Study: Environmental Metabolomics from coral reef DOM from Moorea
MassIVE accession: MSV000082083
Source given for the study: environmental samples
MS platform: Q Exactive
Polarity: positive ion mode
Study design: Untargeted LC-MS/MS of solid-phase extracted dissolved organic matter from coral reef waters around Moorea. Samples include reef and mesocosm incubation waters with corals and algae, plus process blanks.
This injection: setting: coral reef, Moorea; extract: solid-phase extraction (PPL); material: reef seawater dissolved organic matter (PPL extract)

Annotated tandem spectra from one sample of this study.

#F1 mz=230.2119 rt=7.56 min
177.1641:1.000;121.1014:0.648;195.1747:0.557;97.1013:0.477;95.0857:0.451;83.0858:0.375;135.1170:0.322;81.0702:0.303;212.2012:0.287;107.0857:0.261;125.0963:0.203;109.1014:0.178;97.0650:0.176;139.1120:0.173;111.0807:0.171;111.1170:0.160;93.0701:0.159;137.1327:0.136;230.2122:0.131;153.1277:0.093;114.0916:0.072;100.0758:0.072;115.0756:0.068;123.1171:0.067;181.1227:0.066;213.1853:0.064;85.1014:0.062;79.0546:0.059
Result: Ion formula C13H28NO2+; adduct and structure open. Likely class: Fatty Acyls.
Annotated peaks: 230.2122 = precursor; 213.1853 = C13H25O2+; 212.2012 = C13H26NO+; 195.1747 = C13H23O+; 177.1641 = C13H21+; 153.1277 = C10H17O+; 137.1327 = C10H17+; 135.1170 = C10H15+; 125.0963 = C8H13O+; 123.1171 = C9H15+; 121.1014 = C9H13+; 115.0756 = C6H11O2+; 114.0916 = C6H12NO+; 111.1170 = C8H15+; 111.0807 = C7H11O+; 109.1014 = C8H13+; 107.0857 = C8H11+; 100.0758 = C5H10NO+; 97.1013 = C7H13+; 97.0650 = C6H9O+; 95.0857 = C7H11+; 93.0701 = C7H9+; 85.1014 = C6H13+; 83.0858 = C6H11+; 81.0702 = C6H9+; 79.0546 = C6H7+

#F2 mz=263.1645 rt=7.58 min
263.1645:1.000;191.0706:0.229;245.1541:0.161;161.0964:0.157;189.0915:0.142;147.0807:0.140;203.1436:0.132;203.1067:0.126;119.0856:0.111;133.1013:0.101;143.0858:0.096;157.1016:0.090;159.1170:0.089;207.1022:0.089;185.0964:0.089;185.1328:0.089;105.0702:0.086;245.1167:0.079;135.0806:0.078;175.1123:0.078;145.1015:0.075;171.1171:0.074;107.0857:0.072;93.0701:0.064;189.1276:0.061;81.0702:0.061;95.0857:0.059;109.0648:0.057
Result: Ion formula C16H23O3+; adduct and structure open.
Annotated peaks: 263.1645 = precursor; 245.1541 = C16H21O2+; 207.1022 = C12H15O3+; 203.1436 = C14H19O+; 203.1067 = C13H15O2+; 191.0706 = C11H11O3+; 189.1276 = C13H17O+; 189.0915 = C12H13O2+; 185.1328 = C14H17+; 185.0964 = C13H13O+; 175.1123 = C12H15O+; 171.1171 = C13H15+; 161.0964 = C11H13O+; 159.1170 = C12H15+; 157.1016 = C12H13+; 147.0807 = C10H11O+; 145.1015 = C11H13+; 143.0858 = C11H11+; 135.0806 = C9H11O+; 133.1013 = C10H13+; 119.0856 = C9H11+; 109.0648 = C7H9O+; 107.0857 = C8H11+; 105.0702 = C8H9+; 95.0857 = C7H11+; 93.0701 = C7H9+; 81.0702 = C6H9+

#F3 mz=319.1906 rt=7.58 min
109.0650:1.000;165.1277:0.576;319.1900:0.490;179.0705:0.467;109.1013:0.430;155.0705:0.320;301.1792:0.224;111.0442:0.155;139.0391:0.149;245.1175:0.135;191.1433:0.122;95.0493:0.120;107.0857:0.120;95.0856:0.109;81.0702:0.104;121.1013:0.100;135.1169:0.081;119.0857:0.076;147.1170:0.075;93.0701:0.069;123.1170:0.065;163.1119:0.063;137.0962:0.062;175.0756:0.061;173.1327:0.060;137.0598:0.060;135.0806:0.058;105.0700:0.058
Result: Ion formula C19H27O4+; adduct and structure open.
Annotated peaks: 319.1900 = precursor; 245.1175 = C15H17O3+; 191.1433 = C13H19O+; 179.0705 = C10H11O3+; 175.0756 = C11H11O2+; 173.1327 = C13H17+; 165.1277 = C11H17O+; 163.1119 = C11H15O+; 155.0705 = C8H11O3+; 147.1170 = C11H15+; 139.0391 = C7H7O3+; 137.0962 = C9H13O+; 137.0598 = C8H9O2+; 135.1169 = C10H15+; 135.0806 = C9H11O+; 123.1170 = C9H15+; 121.1013 = C9H13+; 119.0857 = C9H11+; 111.0442 = C6H7O2+; 109.1013 = C8H13+; 109.0650 = C7H9O+; 107.0857 = C8H11+; 105.0700 = C8H9+; 95.0856 = C7H11+; 95.0493 = C6H7O+; 93.0701 = C7H9+; 81.0702 = C6H9+

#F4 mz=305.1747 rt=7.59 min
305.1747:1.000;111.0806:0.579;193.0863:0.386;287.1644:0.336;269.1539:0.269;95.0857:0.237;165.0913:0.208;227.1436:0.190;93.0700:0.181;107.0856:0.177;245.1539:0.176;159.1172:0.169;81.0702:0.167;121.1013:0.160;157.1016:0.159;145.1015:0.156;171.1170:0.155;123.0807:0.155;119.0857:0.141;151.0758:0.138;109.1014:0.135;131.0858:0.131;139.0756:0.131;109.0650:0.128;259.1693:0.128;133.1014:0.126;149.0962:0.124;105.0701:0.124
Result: Ion formula C18H25O4+; adduct and structure open.
Annotated peaks: 305.1747 = precursor; 287.1644 = C18H23O3+; 269.1539 = C18H21O2+; 259.1693 = C17H23O2+; 245.1539 = C16H21O2+; 227.1436 = C16H19O+; 193.0863 = C11H13O3+; 171.1170 = C13H15+; 165.0913 = C10H13O2+; 159.1172 = C12H15+; 157.1016 = C12H13+; 151.0758 = C9H11O2+; 149.0962 = C10H13O+; 145.1015 = C11H13+; 139.0756 = C8H11O2+; 133.1014 = C10H13+; 131.0858 = C10H11+; 123.0807 = C8H11O+; 121.1013 = C9H13+; 119.0857 = C9H11+; 111.0806 = C7H11O+; 109.1014 = C8H13+; 109.0650 = C7H9O+; 107.0856 = C8H11+; 105.0701 = C8H9+; 95.0857 = C7H11+; 93.0700 = C7H9+; 81.0702 = C6H9+

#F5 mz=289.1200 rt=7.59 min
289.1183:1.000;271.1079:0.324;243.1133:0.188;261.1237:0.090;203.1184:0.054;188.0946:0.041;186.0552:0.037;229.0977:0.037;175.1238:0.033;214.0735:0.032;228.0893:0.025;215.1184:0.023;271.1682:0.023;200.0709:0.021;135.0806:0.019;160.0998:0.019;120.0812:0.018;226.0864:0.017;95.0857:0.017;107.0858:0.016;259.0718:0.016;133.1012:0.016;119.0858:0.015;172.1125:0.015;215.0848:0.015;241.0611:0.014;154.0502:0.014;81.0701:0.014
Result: Likely formula C15H16N2O4 ([M+H]+, ion C15H17N2O4+).
Annotated peaks: 289.1183 = precursor; 271.1079 = C15H15N2O3+; 261.1237 = C14H17N2O3+; 259.0718 = C13H11N2O4+; 243.1133 = C14H15N2O2+; 241.0611 = C13H9N2O3+; 229.0977 = C13H13N2O2+; 226.0864 = C14H12NO2+; 215.1184 = C13H15N2O+; 203.1184 = C12H15N2O+; 200.0709 = C12H10NO2+; 188.0946 = C11H12N2O+•; 186.0552 = C11H8NO2+; 175.1238 = C11H15N2+; 172.1125 = C12H14N+; 154.0502 = C7H8NO3+; 135.0806 = C9H11O+; 133.1012 = C10H13+; 120.0812 = C8H10N+; 119.0858 = C9H11+; 107.0858 = C8H11+; 95.0857 = C7H11+; 81.0701 = C6H9+

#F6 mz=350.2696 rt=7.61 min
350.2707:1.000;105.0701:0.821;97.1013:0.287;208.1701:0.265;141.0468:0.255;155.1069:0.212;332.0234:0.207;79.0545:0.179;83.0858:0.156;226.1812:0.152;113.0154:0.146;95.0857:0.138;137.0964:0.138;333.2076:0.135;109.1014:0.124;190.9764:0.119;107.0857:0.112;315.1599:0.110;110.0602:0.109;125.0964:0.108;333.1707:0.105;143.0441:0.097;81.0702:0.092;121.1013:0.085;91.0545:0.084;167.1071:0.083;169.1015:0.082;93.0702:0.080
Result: Ion formula C21H36NO3+; adduct and structure open.
Annotated peaks: 350.2707 = precursor; 226.1812 = C13H24NO2+; 208.1701 = C13H22NO+; 169.1015 = C13H13+; 167.1071 = C10H15O2+; 155.1069 = C9H15O2+; 137.0964 = C9H13O+; 125.0964 = C8H13O+; 121.1013 = C9H13+; 110.0602 = C6H8NO+; 109.1014 = C8H13+; 107.0857 = C8H11+; 105.0701 = C8H9+; 97.1013 = C7H13+; 95.0857 = C7H11+; 93.0702 = C7H9+; 91.0545 = C7H7+; 83.0858 = C6H11+; 81.0702 = C6H9+; 79.0545 = C6H7+

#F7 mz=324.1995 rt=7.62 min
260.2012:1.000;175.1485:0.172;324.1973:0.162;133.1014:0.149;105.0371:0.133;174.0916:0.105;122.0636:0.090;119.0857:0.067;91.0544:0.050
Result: Ion formula C18H30NO2S+; adduct and structure open.
Annotated peaks: 324.1973 = precursor; 260.2012 = C17H26NO+; 175.1485 = C13H19+; 174.0916 = C11H12NO+; 133.1014 = C10H13+; 122.0636 = C4H12NOS+; 119.0857 = C9H11+; 105.0371 = C4H9OS+; 91.0544 = C7H7+

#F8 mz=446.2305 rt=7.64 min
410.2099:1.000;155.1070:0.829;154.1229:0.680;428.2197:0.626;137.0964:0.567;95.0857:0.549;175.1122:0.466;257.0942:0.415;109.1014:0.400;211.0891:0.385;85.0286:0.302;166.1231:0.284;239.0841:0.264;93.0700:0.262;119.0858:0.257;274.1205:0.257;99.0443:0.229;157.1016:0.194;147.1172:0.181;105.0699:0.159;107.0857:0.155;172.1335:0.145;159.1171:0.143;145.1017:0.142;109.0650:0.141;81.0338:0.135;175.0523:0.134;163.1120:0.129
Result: Formula C21H36NO7P ([M+H]+), rings plus double bonds: 5. No structure assigned.
Annotated peaks: 428.2197 = C21H35NO6P+; 410.2099 = C21H33NO5P+; 274.1205 = C12H21NO4P+; 257.0942 = C12H18O4P+; 239.0841 = C12H16O3P+; 175.1122 = C12H15O+; 175.0523 = C7H12O3P+; 172.1335 = C9H18NO2+; 166.1231 = C10H16NO+; 163.1120 = C11H15O+; 159.1171 = C12H15+; 157.1016 = C12H13+; 155.1070 = C9H15O2+; 154.1229 = C9H16NO+; 147.1172 = C11H15+; 145.1017 = C11H13+; 137.0964 = C9H13O+; 119.0858 = C9H11+; 109.1014 = C8H13+; 109.0650 = C7H9O+; 107.0857 = C8H11+; 105.0699 = C8H9+; 99.0443 = C5H7O2+; 95.0857 = C7H11+; 93.0700 = C7H9+; 85.0286 = C4H5O2+; 81.0338 = C5H5O+

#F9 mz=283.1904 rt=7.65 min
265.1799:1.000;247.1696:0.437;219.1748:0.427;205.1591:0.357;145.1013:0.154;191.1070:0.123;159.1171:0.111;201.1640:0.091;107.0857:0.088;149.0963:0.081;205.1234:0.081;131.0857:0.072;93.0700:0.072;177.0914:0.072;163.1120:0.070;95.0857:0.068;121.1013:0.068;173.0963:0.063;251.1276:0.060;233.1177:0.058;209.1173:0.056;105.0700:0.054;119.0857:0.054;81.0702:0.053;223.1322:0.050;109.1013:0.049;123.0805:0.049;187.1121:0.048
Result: Likely formula C16H26O4 ([M+H]+, ion C16H27O4+).
Annotated peaks: 265.1799 = C16H25O3+; 247.1696 = C16H23O2+; 219.1748 = C15H23O+; 209.1173 = C12H17O3+; 205.1591 = C14H21O+; 205.1234 = C13H17O2+; 201.1640 = C15H21+; 187.1121 = C13H15O+; 163.1120 = C11H15O+; 149.0963 = C10H13O+; 145.1013 = C11H13+; 131.0857 = C10H11+; 123.0805 = C8H11O+; 121.1013 = C9H13+; 119.0857 = C9H11+; 109.1013 = C8H13+; 107.0857 = C8H11+; 105.0700 = C8H9+; 95.0857 = C7H11+; 93.0700 = C7H9+; 81.0702 = C6H9+

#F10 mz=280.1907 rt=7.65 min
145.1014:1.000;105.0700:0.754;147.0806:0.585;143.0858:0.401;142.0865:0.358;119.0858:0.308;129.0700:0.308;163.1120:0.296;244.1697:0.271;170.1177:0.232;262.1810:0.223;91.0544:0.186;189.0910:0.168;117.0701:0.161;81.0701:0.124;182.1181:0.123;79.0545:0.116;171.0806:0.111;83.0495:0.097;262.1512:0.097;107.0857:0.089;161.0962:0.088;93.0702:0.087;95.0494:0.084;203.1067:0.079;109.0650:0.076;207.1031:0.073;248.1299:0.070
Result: Ion formula C16H26NO3+; adduct and structure open.
Annotated peaks: 262.1810 = C16H24NO2+; 244.1697 = C16H22NO+; 203.1067 = C13H15O2+; 182.1181 = C10H16NO2+; 170.1177 = C9H16NO2+; 163.1120 = C11H15O+; 161.0962 = C11H13O+; 147.0806 = C10H11O+; 145.1014 = C11H13+; 143.0858 = C11H11+; 142.0865 = C7H12NO2+; 129.0700 = C10H9+; 119.0858 = C9H11+; 117.0701 = C9H9+; 109.0650 = C7H9O+; 107.0857 = C8H11+; 105.0700 = C8H9+; 95.0494 = C6H7O+; 93.0702 = C7H9+; 91.0544 = C7H7+; 83.0495 = C5H7O+; 81.0701 = C6H9+; 79.0545 = C6H7+

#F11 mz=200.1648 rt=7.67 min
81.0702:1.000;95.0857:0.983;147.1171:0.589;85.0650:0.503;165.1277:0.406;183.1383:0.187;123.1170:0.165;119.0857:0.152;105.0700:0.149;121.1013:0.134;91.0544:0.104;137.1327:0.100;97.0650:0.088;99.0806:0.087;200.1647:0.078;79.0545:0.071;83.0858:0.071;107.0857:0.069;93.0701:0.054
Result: Ion formula C11H22NO2+; adduct and structure open.
Annotated peaks: 200.1647 = precursor; 183.1383 = C11H19O2+; 165.1277 = C11H17O+; 147.1171 = C11H15+; 137.1327 = C10H17+; 123.1170 = C9H15+; 121.1013 = C9H13+; 119.0857 = C9H11+; 107.0857 = C8H11+; 105.0700 = C8H9+; 99.0806 = C6H11O+; 97.0650 = C6H9O+; 95.0857 = C7H11+; 93.0701 = C7H9+; 91.0544 = C7H7+; 85.0650 = C5H9O+; 83.0858 = C6H11+; 81.0702 = C6H9+; 79.0545 = C6H7+

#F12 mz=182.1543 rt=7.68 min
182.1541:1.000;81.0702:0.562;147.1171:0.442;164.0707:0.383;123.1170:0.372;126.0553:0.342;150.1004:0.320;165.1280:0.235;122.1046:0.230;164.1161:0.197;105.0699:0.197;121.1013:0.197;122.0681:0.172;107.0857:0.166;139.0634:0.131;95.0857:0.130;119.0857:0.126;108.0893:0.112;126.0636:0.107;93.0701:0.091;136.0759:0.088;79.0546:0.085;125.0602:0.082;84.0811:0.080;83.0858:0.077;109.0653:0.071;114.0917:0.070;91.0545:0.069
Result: Ion formula C11H20NO+; adduct and structure open.
Annotated peaks: 182.1541 = precursor; 165.1280 = C11H17O+; 147.1171 = C11H15+; 123.1170 = C9H15+; 121.1013 = C9H13+; 119.0857 = C9H11+; 114.0917 = C6H12NO+; 109.0653 = C7H9O+; 107.0857 = C8H11+; 105.0699 = C8H9+; 95.0857 = C7H11+; 93.0701 = C7H9+; 91.0545 = C7H7+; 84.0811 = C5H10N+; 83.0858 = C6H11+; 81.0702 = C6H9+; 79.0546 = C6H7+
